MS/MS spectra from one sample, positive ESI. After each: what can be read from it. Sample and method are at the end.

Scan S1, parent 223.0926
60.0449;0.14 (C2H6NO+ loss of C5H9NO5)
61.0401;1.00
85.0286;0.14 (C4H5O2+ loss of C3H10N2O4)
97.0286;0.16 (C5H5O2+ loss of C2H10N2O4)
104.9925;0.39
116.9925;0.06 (C2HN2O4+ loss of C5H14O2)
126.0553;0.04 (C6H8NO2+ loss of CH7NO4)
127.0394;0.04 (C6H7O3+ loss of CH8N2O3)
144.0659;0.21 (C6H10NO3+ loss of CH5NO3)
152.0345;0.04 (C7H6NO3+ loss of H9NO3)
162.0762;0.04 (C6H12NO4+ loss of CH3NO2)
Annotation: C7H15N2O6+; most likely C7H14N2O6 as [M+H]+. No structure assigned. Class: Organooxygen compounds. RT = 0.3 min.
Structure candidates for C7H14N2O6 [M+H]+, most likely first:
NC(=O)NC1OC(CO)C(O)C(O)C1O, p=0.49
other, p=0.51

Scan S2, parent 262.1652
60.0813;0.10 (C3H10N+)
80.9481;0.38
82.9451;0.49
84.9598;0.06
85.0286;1.00 (C4H5O2+ loss of C8H19NO3)
86.0966;0.13 (C5H12N+ loss of C7H12O5)
123.0805;0.05 (C8H11O+ loss of C4H13NO4)
135.0033;0.22
136.0762;0.13 (C8H10NO+ loss of C4H14O4)
145.0500;0.21 (C6H9O4+ loss of C6H15NO)
196.1034;0.05
200.1288;0.09 (C10H18NO3+ loss of C2H6O2)
204.1234;0.06 (C9H18NO4+ loss of C3H6O)
216.0328;0.16
221.9977;0.05
228.1233;0.07 (C11H18NO4+ loss of CH6O)
246.1338;0.10 (C11H20NO5+ loss of CH4)
262.1651;0.92 (C12H24NO5+ precursor)
Annotation: CAR 5:0;O, C12H23NO5, [M+H]+; acylcarnitine by its class-specific fragments. Only the carbons, unsaturation and extra oxygens of the chain are known. RT = 0.4 min

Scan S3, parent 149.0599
56.0500;0.09
79.0544;0.34 (C6H7+ loss of C3H2O2)
84.0445;0.52
85.0479;0.05
90.9032;0.05
93.0700;0.08 (C7H9+ loss of C2O2)
100.0244;0.12
102.0551;0.18
103.0544;1.00 (C8H7+ loss of CH2O2)
104.0529;0.07
104.0577;0.10
107.0493;0.55 (C7H7O+ loss of C2H2O)
110.0089;0.05
121.0650;0.06 (C8H9O+ loss of CO)
128.0195;0.24
130.0503;0.12
131.0494;0.11 (C9H7O+ loss of H2O)
133.0321;0.05
Annotation: C9H9O2+; most likely C9H8O2 as [M+H]+. No structure assigned. RT = 0.5 min

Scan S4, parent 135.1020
59.0496;1.00 (C3H7O+ loss of C3H8O2)
91.0542;0.14
Annotation: C6H15O3+; most likely C6H14O3 as [M+H]+. No structure assigned. Class: Organooxygen compounds. RT = 0.6 min.
Structure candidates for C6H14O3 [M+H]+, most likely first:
Diglyme, COCCOCCOC, p=0.44
poly(propylene glycol) macromolecule, CC(O)COC(C)CO, p=0.04
other, p=0.52

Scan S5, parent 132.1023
69.0703;0.04 (C5H9+ loss of CH5NO2)
70.0655;0.15 (C4H8N+ loss of C2H6O2)
72.0812;0.05 (C4H10N+ loss of C2H4O2)
72.9375;0.32
86.0966;1.00 (C5H12N+ loss of CH2O2)
87.0999;0.06
90.0551;0.11 (C3H8NO2+ loss of C3H6)
90.9033;0.23
90.9477;0.06
92.9003;0.05
99.0034;0.05
106.9920;0.06
113.9640;0.22
116.0708;0.09 (C5H10NO2+ loss of CH4)
122.0196;0.13
132.1023;0.07 (C6H14NO2+ precursor)
Annotation: C6H14NO2+; most likely C6H13NO2 as [M+H]+. No structure assigned. Class: Carboxylic acids and derivatives. RT = 0.7 min.
Structure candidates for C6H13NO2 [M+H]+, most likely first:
Leucine, CC(C)CC(N)C(=O)O, p=0.28
Isoleucine, CCC(C)C(N)C(=O)O, p=0.12
Norleucine, CCCCC(N)C(=O)O, p=0.05
other, p=0.55

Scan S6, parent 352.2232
65.9210;0.07
70.0655;0.09 (C4H8N+)
74.9526;0.07
75.0044;0.08
86.0602;0.42 (C4H8NO+)
90.9767;0.11
98.0602;1.00 (C5H8NO+)
164.1075;0.46 (C10H14NO+ loss of C8H16N2O3)
234.9306;0.06
249.1601;0.60 (C14H21N2O2+ loss of C4H9NO2)
269.9045;0.07
274.7505;0.08
308.1978;0.10 (C16H26N3O3+ loss of C2H4O)
334.2130;0.60 (C18H28N3O3+ loss of H2O)
335.2159;0.16
352.2233;0.51 (C18H30N3O4+ precursor)
Annotation: Tentative composition C18H30N3O4+. RT = 2.0 min

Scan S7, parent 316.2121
62.0605;0.06 (C2H8NO+)
81.0701;0.04 (C6H9+)
102.0915;1.00 (C5H12NO+)
115.0392;0.04 (C5H7O3+)
123.1171;0.21 (C9H15+ loss of C7H15NO5)
128.1075;0.07 (C7H14NO+ loss of C9H16O4)
316.2119;0.47 (C16H30NO5+ precursor)
Annotation: C16H30NO5+; most likely C16H29NO5 as [M+H]+. No structure assigned. Class: Fatty Acyls. RT = 2.1 min.
Structure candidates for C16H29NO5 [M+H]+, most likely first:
COC(=O)CCC(=O)OCCN1C(C)(C)CC(O)CC1(C)C, p=0.11
CC1(C)CC(OC(=O)CCCC(=O)O)CC(C)(C)N1CCO (in silico), p=0.03
COC(=O)CCC(=O)OC1CC(C)(C)N(CCO)C(C)(C)C1 (in silico), p=0.03
other, p=0.83

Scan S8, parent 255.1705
84.9599;0.06
86.0602;0.16 (C4H8NO+ loss of C9H15NO2)
89.0597;0.08
98.0602;0.20 (C5H8NO+ loss of C8H15NO2)
110.0601;0.05 (C6H8NO+ loss of C7H15NO2)
112.0759;0.06 (C6H10NO+ loss of C7H13NO2)
128.0708;0.07 (C6H10NO2+ loss of C7H13NO)
133.0862;0.06
152.1072;1.00 (C9H14NO+ loss of C4H9NO2)
153.1104;0.10
170.1176;0.12 (C9H16NO2+ loss of C4H7NO)
195.1134;0.13 (C10H15N2O2+ loss of C3H8O)
213.9222;0.04
231.1472;0.04
237.1600;0.45 (C13H21N2O2+ loss of H2O)
238.1632;0.06
239.1493;0.04
255.1705;0.20 (C13H23N2O3+ precursor)
Annotation: C13H23N2O3+; most likely C13H22N2O3 as [M+H]+. No structure assigned. RT = 2.1 min

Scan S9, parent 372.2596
62.0210;0.06
79.8803;0.05
80.9481;0.06
89.0598;1.00 (C4H9O2+)
90.9767;0.18
94.9817;0.05
111.8543;0.05
133.0863;0.80 (C6H13O3+)
149.1967;0.06
177.1125;0.18 (C8H17O4+ loss of C8H21NO4)
298.9311;0.06
327.2016;0.67 (C14H31O8+ loss of C2H7N)
Annotation: C16H38NO8+; most likely C16H34O8 as [M+NH4]+. No structure assigned. Class: Organooxygen compounds. RT = 2.2 min.
Structure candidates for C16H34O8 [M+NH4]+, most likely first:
CCOCCOCCOCCOCCOCCOCCOCCO, p=0.20
other, p=0.80

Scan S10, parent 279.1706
80.9481;0.20
82.9450;0.06
84.0445;0.17 (C4H6NO+ loss of C11H17NO2)
86.0966;0.72 (C5H12N+ loss of C10H11NO3)
89.0596;0.05
90.9768;0.08
91.0543;0.08 (C7H7+ loss of C8H16N2O3)
115.0756;0.09 (C6H11O2+ loss of C9H12N2O)
120.0811;0.08 (C8H10N+ loss of C7H13NO3)
136.0761;0.15 (C8H10NO+ loss of C7H13NO2)
143.0820;0.19 (C6H11N2O2+ loss of C9H12O)
144.0659;1.00 (C6H10NO3+ loss of C9H13N)
145.0694;0.10
149.0236;0.19 (C8H5O3+ loss of C7H18N2)
166.0865;0.07 (C9H12NO2+ loss of C6H11NO)
186.1030;0.05
221.7831;0.06
235.0932;0.06
Annotation: C15H23N2O3+; most likely C15H22N2O3 as [M+H]+. No structure assigned. Class: Carboxylic acids and derivatives. RT = 2.6 min.
Structure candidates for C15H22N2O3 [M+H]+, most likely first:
H-Ile-Phe, CCC(C)C(N)C(=O)NC(Cc1ccccc1)C(=O)O, p=0.07
H-Leu-Phe-OH, CC(C)CC(N)C(=O)NC(Cc1ccccc1)C(=O)O, p=0.06
other, p=0.87

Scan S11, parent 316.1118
89.0598;0.04
136.0762;0.16 (C8H10NO+ from *Cc1ncc(C)c(O)c1C)
137.0840;0.25 (C8H11NO+•)
149.0712;0.64 (C8H9N2O+ from *c1nc2cc(OC)ccc2[nH]1)
150.0747;0.03
154.0866;0.29
168.0480;0.79 (C8H10NOS+ from *SCc1ncc(C)c(O)c1C)
169.0517;0.08
282.1245;0.05 (C16H16N3O2+ loss of H2S)
283.1317;0.23 (C16H17N3O2+•)
316.1117;1.00 (C16H18N3O2S+ precursor)
Annotation: Omeprazole 4-desmethylthioether, C16H17N3O2S, [M+H]+, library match (level 2). SMILES COc1ccc2[nH]c(SCc3ncc(C)c(O)c3C)nc2c1 Isomers are not excluded. Class: Benzimidazoles. RT = 2.7 min

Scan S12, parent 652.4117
87.0442;0.13 (C4H7O2+)
89.0598;1.00 (C4H9O2+)
90.0630;0.05
131.0708;0.04 (C6H11O3+)
133.0863;0.52 (C6H13O3+)
177.1126;0.10 (C8H17O4+)
Annotation: Level 3: C28H58O15 | [M+NH4]+ | HO-PEG14-OH or isomer | O(CCOCCOCCOCCOCCOCCO)CCOCCOCCOCCOCCOCCOCCOCCO. RT = 2.8 min

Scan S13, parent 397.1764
91.0544;0.07 (C7H7+)
91.8893;0.07
117.0701;0.08 (C9H9+)
118.0654;0.09 (C8H8N+)
146.0969;0.05 (C10H12N+)
164.0705;0.07 (C9H10NO2+)
190.0868;0.62 (C11H12NO2+)
191.0902;0.06
322.7891;0.04
351.1707;1.00 (C21H23N2O3+ loss of CH2O2)
352.1741;0.12
397.1766;0.24 (C22H25N2O5+ precursor)
Annotation: Level 3: C22H24N2O5 | [M+H]+ | Benazeprilat or isomer | C(=O)(O)CN1C(=O)C(NC(CCc2ccccc2)C(=O)O)CCc2ccccc21. Compound class: Carboxylic acids and derivatives. RT = 3.0 min

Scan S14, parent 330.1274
120.0811;0.25 (C8H10N+)
136.0761;0.10 (C8H10NO+ from *c1ncc(C)c(OC)c1C)
149.0712;0.50 (C8H9N2O+ from *c1nc2cc(OC)ccc2[nH]1)
150.0916;0.12 (C9H12NO+ from *Cc1ncc(C)c(OC)c1C)
151.0995;0.14 (C9H13NO+•)
168.1022;0.43 (C9H14NO2+ loss of C8H6N2S)
182.0639;1.00 (C9H12NOS+ from *SCc1ncc(C)c(OC)c1C)
183.0672;0.09
297.1476;0.22 (C17H19N3O2+•)
330.1273;0.92 (C17H20N3O2S+ precursor)
Annotation: Putatively Ufiprazole (C17H19N3O2S, [M+H]+): COc1ccc2[nH]c(SCc3ncc(C)c(OC)c3C)nc2c1. Compound class: Benzimidazoles. RT = 3.1 min

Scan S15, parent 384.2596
87.0441;0.18 (C4H7O2+)
89.0598;1.00 (C4H9O2+)
91.8886;0.04
133.0863;0.62 (C6H13O3+)
134.0896;0.05
177.1125;0.07 (C8H17O4+)
Annotation: C17H38NO8+; most likely C17H34O8 as [M+NH4]+. No structure assigned. Class: Organooxygen compounds. RT = 3.2 min.
Structure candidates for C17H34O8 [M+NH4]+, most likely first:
C=C(C)OCCOCCOCCOCCOCCOCCOCCO, p=0.20
CC1(C)OCCOCCOCCOCCOCCOCCOCCO1 (in silico), p=0.15
other, p=0.65

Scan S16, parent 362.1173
120.0811;0.24 (C8H10N+)
136.0762;0.09 (C8H10NO+)
149.0712;0.47 (C8H9N2O+)
150.0916;0.17 (C9H12NO+)
151.0996;0.16 (C9H13NO+•)
166.0865;0.15 (C9H12NO2+ loss of C8H8N2O2S)
168.1022;1.00 (C9H14NO2+ loss of C8H6N2O2S)
169.1055;0.11
195.0229;0.25
214.0537;0.13 (C9H12NO3S+ loss of C8H8N2O)
283.1319;0.05
298.1552;0.32 (C17H20N3O2+ loss of O2S)
299.1588;0.06
362.1172;0.68 (C17H20N3O4S+ precursor)
Annotation: Formula C17H19N3O4S, ion [M+H]+. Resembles Omeprazole sulfone (COc1ccc2[nH]c(S(=O)(=O)Cc3ncc(C)c(OC)c3C)nc2c1) but not peak for peak; possibly an isomer. Belongs to Organoheterocyclic compounds > Benzimidazoles. RT = 3.3 min

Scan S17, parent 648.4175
73.0651;0.10 (C4H9O+)
85.0649;0.21 (C5H9O+)
87.0443;0.57 (C4H7O2+)
89.0599;1.00 (C4H9O2+)
91.9841;0.06
117.0739;0.06
117.0912;0.13 (C6H13O2+)
129.0914;0.25 (C7H13O2+)
131.0712;0.08 (C6H11O3+)
133.0863;0.66 (C6H13O3+)
177.1124;0.11 (C8H17O4+)
181.7980;0.06
488.7837;0.07
500.7219;0.09
517.2339;0.08
532.0034;0.06
561.1812;0.06
631.1819;0.07
Annotation: C29H62NO14+; most likely C29H58O14 as [M+NH4]+. No structure assigned. Class: Organooxygen compounds. RT = 3.3 min.
Structure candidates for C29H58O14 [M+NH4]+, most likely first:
C=CCOCCOCCOCCOCCOCCOCCOCCOCCOCCOCCOCCOCCOCCO, p=0.50
C=C(C)OCCOCCOCCOCCOCCOCCOCCOCCOCCOCCOCCOCCOCCO (in silico), p=0.03
other, p=0.47

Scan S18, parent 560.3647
87.0442;0.33 (C4H7O2+)
89.0598;1.00 (C4H9O2+)
90.0631;0.04
131.0708;0.08 (C6H11O3+)
133.0863;0.46 (C6H13O3+)
177.1126;0.07 (C8H17O4+)
Annotation: C25H54NO12+; most likely C25H50O12 as [M+NH4]+. No structure assigned. Class: Organooxygen compounds. RT = 3.4 min.
Structure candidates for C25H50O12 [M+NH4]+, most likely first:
C=CCOCCOCCOCCOCCOCCOCCOCCOCCOCCOCCOCCO, p=0.44
CC(C)(C)OC(=O)CCOCCOCCOCCOCCOCCOCCOCCOCCOCCO, p=0.05
C=C(C)OCCOCCOCCOCCOCCOCCOCCOCCOCCOCCOCCO (in silico), p=0.03
other, p=0.48

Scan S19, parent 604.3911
73.0651;0.05 (C4H9O+)
87.0442;0.37 (C4H7O2+)
89.0598;1.00 (C4H9O2+)
117.0911;0.05 (C6H13O2+)
131.0707;0.07 (C6H11O3+)
133.0863;0.41 (C6H13O3+)
177.1126;0.07 (C8H17O4+)
Annotation: C27H58NO13+; most likely C27H54O13 as [M+NH4]+. No structure assigned. RT = 3.5 min.
Structure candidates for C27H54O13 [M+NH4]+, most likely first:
CC(C)(C)OC(=O)CCOCCOCCOCCOCCOCCOCCOCCOCCOCCOCCO, p=0.29
C=CCOCCOCCOCCOCCOCCOCCOCCOCCOCCOCCOCCOCCO, p=0.14
COC(=O)CCOCCOCCOCCOCCOCCOCCOCCOCCOCCOCCOC(C)C, p=0.08
other, p=0.49

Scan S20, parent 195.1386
58.0656;0.14
89.0599;0.26
93.0701;0.15 (C7H9+ loss of C5H10O2)
111.0807;0.16 (C7H11O+ loss of C5H8O)
113.9639;0.28
119.0859;0.19 (C9H11+ loss of C3H8O2)
121.1015;0.73 (C9H13+ loss of C3H6O2)
125.9647;0.15
126.9723;0.27
131.9513;0.20
135.0445;0.46
135.1171;0.32 (C10H15+ loss of C2H4O2)
137.0966;1.00 (C9H13O+ loss of C3H6O)
149.1328;0.22 (C11H17+ loss of CH2O2)
149.9616;0.34
172.9780;0.26
177.1279;0.27 (C12H17O+ loss of H2O)
195.1384;0.31 (C12H19O2+ precursor)
Annotation: Composition C12H19O2+; not identified further. RT = 3.6 min

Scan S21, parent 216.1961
55.0548;0.18 (C4H7+ loss of C8H19NO2)
57.0704;0.18 (C4H9+ loss of C8H17NO2)
69.0703;0.30 (C5H9+ loss of C7H17NO2)
80.9481;0.56
81.0701;0.47 (C6H9+ loss of C6H17NO2)
83.0857;0.68 (C6H11+ loss of C6H15NO2)
90.9767;0.16
95.0857;0.32 (C7H11+ loss of C5H15NO2)
97.0649;0.22 (C6H9O+ loss of C6H17NO)
97.1013;0.39 (C7H13+ loss of C5H13NO2)
107.0857;0.34 (C8H11+ loss of C4H15NO2)
111.0806;0.23 (C7H11O+ loss of C5H15NO)
121.1015;0.35 (C9H13+ loss of C3H13NO2)
135.1172;0.15 (C10H15+ loss of C2H11NO2)
163.1483;1.00 (C12H19+ loss of 2 H2O + NH3)
164.1518;0.16
181.1591;0.53 (C12H21O+ loss of H2O + NH3)
198.1860;0.23 (C12H24NO+ loss of H2O)
Annotation: Composition C12H26NO2+; not identified further. RT = 3.6 min.
Structure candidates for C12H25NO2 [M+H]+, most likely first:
12-hydroxydodecanamide, NC(=O)CCCCCCCCCCCO, p=0.15
3-hydroxydodecanamide, CCCCCCCCCC(O)CC(N)=O, p=0.07
other, p=0.78

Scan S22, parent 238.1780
86.0965;0.12 (C5H12N+ loss of C7H13NaO2)
89.0598;0.08
101.0599;0.11 (C5H9O2+ loss of C7H16NNa)
119.0858;0.08 (C9H11+ loss of C3H14NNaO2)
121.1015;0.32 (C9H13+ loss of C3H12NNaO2)
123.0807;1.00 (C8H11O+ loss of C4H14NNaO)
126.1282;0.06 (C8H16N+ loss of C4H9NaO2)
127.1314;0.06
137.0965;0.11 (C9H13O+ loss of C3H12NNaO)
138.0999;0.06
139.1123;0.08 (C9H15O+ loss of C3H10NNaO)
163.1120;0.11
177.1278;0.07
179.1071;0.27
180.1106;0.13
181.1225;0.09
216.9507;0.06
238.1779;0.29 (C12H25NNaO2+ precursor)
Annotation: Composition C12H25NNaO2+; not identified further. This ion alone may not settle the call. RT = 3.6 min

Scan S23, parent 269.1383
65.0856;0.04
80.9479;0.10
97.0651;0.04 (C6H9O+ loss of C8H12O4)
123.0806;0.04 (C8H11O+ loss of C6H10O4)
162.9536;0.05
184.0999;0.24
185.1087;0.06
209.1176;1.00 (C12H17O3+ loss of C2H4O2)
210.1209;0.09
211.1231;0.06
211.1340;0.04 (C12H19O3+ loss of C2H2O2)
269.1362;0.08 (C14H21O5+ precursor)
Annotation: Composition C14H21O5+; not identified further. This ion alone may not settle the call. RT = 3.9 min

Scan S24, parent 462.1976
123.1041;0.07
126.8419;0.07
144.0726;0.08
193.0500;0.08 (C10H9O4+)
209.1178;1.00 (C12H17O3+)
210.1208;0.17
251.1279;0.63 (C14H19O4+)
252.1315;0.17
269.1390;0.13 (C14H21O5+ loss of C6H11NO6)
394.2960;0.09
408.4482;0.07
415.8495;0.08
Annotation: C20H32NO11+; most likely C20H28O11 as [M+NH4]+. No structure assigned. RT = 3.9 min

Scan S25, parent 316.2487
60.0813;0.07 (C3H10N+)
71.9808;0.06
76.9218;0.07
81.0703;0.07 (C6H9+)
82.9743;0.06
83.9403;0.06
85.0286;1.00 (C4H5O2+)
91.8890;0.08
108.9785;0.07
111.0808;0.08 (C7H11O+)
164.1385;0.06
201.0554;0.16
316.2484;0.37 (C17H34NO4+ precursor)
Annotation: Composition C17H34NO4+; not identified further. Class: Fatty Acyls. RT = 4.0 min

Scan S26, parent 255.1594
57.0704;0.10 (C4H9+ loss of C10H14O4)
67.0546;0.08 (C5H7+ loss of C9H16O4)
69.0703;0.19 (C5H9+ loss of C9H14O4)
83.0857;0.17 (C6H11+ loss of C8H12O4)
95.0859;0.08 (C7H11+ loss of C7H12O4)
109.1014;0.27 (C8H13+ loss of C6H10O4)
111.1171;0.11 (C8H15+ loss of C6H8O4)
123.0807;0.08 (C8H11O+ loss of C6H12O3)
135.1172;0.08 (C10H15+ loss of C4H8O4)
137.0968;0.10 (C9H13O+ loss of C5H10O3)
139.0758;0.18 (C8H11O2+ loss of C6H12O2)
149.1328;0.14 (C11H17+ loss of C3H6O4)
167.1435;0.14 (C11H19O+ loss of C3H4O3)
179.1070;0.10 (C11H15O2+ loss of C3H8O2)
195.1386;1.00 (C12H19O2+ loss of C2H4O2)
196.1423;0.12
212.2377;0.12
232.9279;0.08
Annotation: C14H23O4+; most likely C14H22O4 as [M+H]+. No structure assigned. RT = 4.2 min

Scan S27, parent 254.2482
55.0548;0.10 (C4H7+ loss of C12H25NO)
57.0704;0.15 (C4H9+ loss of C12H23NO)
60.0448;0.11 (C2H6NO+ loss of C14H26)
69.0703;0.23 (C5H9+ loss of C11H23NO)
81.0702;0.18 (C6H9+ loss of C10H23NO)
83.0857;0.17 (C6H11+ loss of C10H21NO)
95.0857;0.10 (C7H11+ loss of C9H21NO)
97.1013;0.11 (C7H13+ loss of C9H19NO)
109.1015;0.18 (C8H13+ loss of C8H19NO)
121.1015;0.26 (C9H13+ loss of C7H19NO)
135.1172;0.11 (C10H15+ loss of C6H17NO)
137.0966;0.27 (C9H13O+ loss of C7H19N)
158.9281;0.09
191.1790;0.09 (C14H23+ loss of C2H9NO)
208.2063;0.16 (C14H26N+ loss of C2H6O)
212.2379;0.22 (C14H30N+ loss of C2H2O)
237.1856;0.13
254.2479;1.00 (C16H32NO+ precursor)
Annotation: Composition C16H32NO+; not identified further. RT = 4.3 min

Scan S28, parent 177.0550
58.0656;0.05
88.0216;0.07
119.0495;0.12 (C8H7O+ loss of C2H2O2)
149.0236;1.00 (C8H5O3+ loss of C2H4)
150.0272;0.09
Annotation: Composition C10H9O3+; not identified further. May be an in-source fragment. RT = 4.4 min

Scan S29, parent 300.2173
57.0703;0.05 (C4H9+)
91.8899;0.04
95.0856;0.06 (C7H11+)
100.0758;0.05
109.1015;0.11 (C8H13+ loss of C8H17NO4)
135.0809;0.09 (C9H11O+ loss of C7H19NO3)
137.0964;0.06 (C9H13O+ loss of C7H17NO3)
139.0759;0.06 (C8H11O2+ loss of C8H19NO2)
149.1330;0.08 (C11H17+ loss of C5H13NO4)
151.1484;0.05 (C11H19+ loss of C5H11NO4)
191.1437;0.08 (C13H19O+ loss of C3H11NO3)
193.1593;0.06 (C13H21O+ loss of C3H9NO3)
195.1386;1.00 (C12H19O2+ loss of C4H11NO2)
196.1418;0.18
237.1487;0.05 (C14H21O3+ loss of C2H9NO)
265.2159;0.06
283.1905;0.91 (C16H27O4+ loss of NH3)
284.1940;0.15
Annotation: Composition C16H30NO4+; not identified further. RT = 5.2 min

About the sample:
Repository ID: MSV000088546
